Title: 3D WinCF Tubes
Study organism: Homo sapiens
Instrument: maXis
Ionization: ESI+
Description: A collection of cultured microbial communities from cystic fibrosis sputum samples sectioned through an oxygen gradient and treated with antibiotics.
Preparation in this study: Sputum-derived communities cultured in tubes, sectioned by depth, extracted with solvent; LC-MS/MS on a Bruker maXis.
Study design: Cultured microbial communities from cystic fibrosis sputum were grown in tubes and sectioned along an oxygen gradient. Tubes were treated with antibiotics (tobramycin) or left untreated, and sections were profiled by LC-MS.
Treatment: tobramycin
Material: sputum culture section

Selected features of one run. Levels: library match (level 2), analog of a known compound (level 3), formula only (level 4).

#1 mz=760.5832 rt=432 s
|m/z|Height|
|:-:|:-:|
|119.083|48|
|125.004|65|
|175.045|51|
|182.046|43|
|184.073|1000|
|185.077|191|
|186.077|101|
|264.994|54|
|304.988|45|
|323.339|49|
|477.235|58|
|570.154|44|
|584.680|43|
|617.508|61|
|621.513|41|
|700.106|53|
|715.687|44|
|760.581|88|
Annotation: Lipid: PC 34:1 (C42H82NO8P, [M+H]+).

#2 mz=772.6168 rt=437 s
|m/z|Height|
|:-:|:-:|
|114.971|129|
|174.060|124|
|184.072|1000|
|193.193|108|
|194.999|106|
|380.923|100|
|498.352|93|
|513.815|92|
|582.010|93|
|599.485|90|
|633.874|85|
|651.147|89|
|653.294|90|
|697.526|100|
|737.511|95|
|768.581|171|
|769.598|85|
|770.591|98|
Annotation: ether phosphatidylcholine; PC O-36:2; C44H86NO7P; [M+H]+.
Annotated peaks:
- 498.352 C24H53NO7P+

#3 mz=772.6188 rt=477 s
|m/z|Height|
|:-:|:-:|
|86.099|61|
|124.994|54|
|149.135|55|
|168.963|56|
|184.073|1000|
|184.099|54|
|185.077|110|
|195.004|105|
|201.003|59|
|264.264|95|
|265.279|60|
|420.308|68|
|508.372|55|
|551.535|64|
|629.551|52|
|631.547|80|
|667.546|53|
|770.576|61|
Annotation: ether phosphatidylcholine; PC O-36:2; C44H86NO7P; [M+H]+.
Annotated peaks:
- 629.551 C41H73O4+
- 551.535 C36H71O3+
- 508.372 C26H55NO6P+
- 420.308 C25H42NO4+
- 195.004 C5H8O6P+

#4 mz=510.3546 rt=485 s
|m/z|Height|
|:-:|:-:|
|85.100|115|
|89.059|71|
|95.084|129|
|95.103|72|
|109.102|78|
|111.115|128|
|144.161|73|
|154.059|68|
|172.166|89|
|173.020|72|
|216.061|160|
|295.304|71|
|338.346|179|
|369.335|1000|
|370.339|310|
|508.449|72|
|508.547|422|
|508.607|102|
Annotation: Lipid: LPE 20:0 (C25H52NO7P, [M+H]+). The spectrum gives chain length, not branching or attachment site.
Annotated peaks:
- 369.335 C23H45O3+
- 216.061 C5H15NO6P+
- 173.020 C3H10O6P+
- 111.115 C8H15+
- 95.084 C7H11+
- 85.100 C6H13+

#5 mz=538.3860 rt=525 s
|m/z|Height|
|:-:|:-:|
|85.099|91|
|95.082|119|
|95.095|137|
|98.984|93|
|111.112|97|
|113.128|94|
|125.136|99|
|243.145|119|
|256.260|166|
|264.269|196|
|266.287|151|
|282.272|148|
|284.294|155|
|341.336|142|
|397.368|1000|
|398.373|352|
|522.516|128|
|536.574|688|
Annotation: lysophosphatidylethanolamine; LPE 22:0; C27H56NO7P; [M+H]+.
Annotated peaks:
- 397.368 C25H49O3+
- 284.294 C18H38NO+
- 264.269 C18H34N+
- 98.984 H4O4P+

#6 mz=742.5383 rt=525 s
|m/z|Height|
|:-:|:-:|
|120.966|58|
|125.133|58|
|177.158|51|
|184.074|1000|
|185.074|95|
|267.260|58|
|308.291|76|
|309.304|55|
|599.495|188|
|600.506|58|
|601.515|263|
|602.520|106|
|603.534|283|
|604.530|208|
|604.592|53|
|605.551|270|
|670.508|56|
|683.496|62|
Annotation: Ion formula C41H77NO8P+; adduct and structure open.
Annotated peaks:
- 683.496 C39H72O7P+
- 605.551 C39H73O4+
- 604.530 C38H70NO4+
- 603.534 C39H71O4+
- 601.515 C39H69O4+
- 600.506 C35H71NO4P+
- 125.133 C9H17+

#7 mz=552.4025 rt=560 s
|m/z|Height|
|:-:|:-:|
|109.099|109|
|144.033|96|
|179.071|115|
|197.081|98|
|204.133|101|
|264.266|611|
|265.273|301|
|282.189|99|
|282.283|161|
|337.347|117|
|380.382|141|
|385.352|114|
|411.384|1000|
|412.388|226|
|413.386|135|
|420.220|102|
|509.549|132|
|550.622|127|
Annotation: Level 3: LPE 23:0 | C28H58NO7P | [M+H]+. The spectrum gives chain length, not branching or attachment site.
Annotated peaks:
- 411.384 C26H51O3+
- 337.347 C23H45O+
- 264.266 C18H34N+
- 197.081 C10H13O4+
- 179.071 C10H11O3+

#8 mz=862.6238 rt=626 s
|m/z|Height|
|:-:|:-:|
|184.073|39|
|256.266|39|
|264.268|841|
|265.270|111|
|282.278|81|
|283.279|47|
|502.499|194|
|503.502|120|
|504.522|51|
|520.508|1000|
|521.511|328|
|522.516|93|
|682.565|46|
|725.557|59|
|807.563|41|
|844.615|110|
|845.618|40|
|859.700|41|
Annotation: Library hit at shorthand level: Hex2Cer 18:1;O2/16:0 | C46H87NO13 | [M+H]+. Class: dihexosylceramide.
Annotated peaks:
- 844.615 C46H86NO12+
- 682.565 C40H76NO7+
- 520.508 C34H66NO2+
- 502.499 C34H64NO+
- 282.278 C18H36NO+
- 264.268 C18H34N+
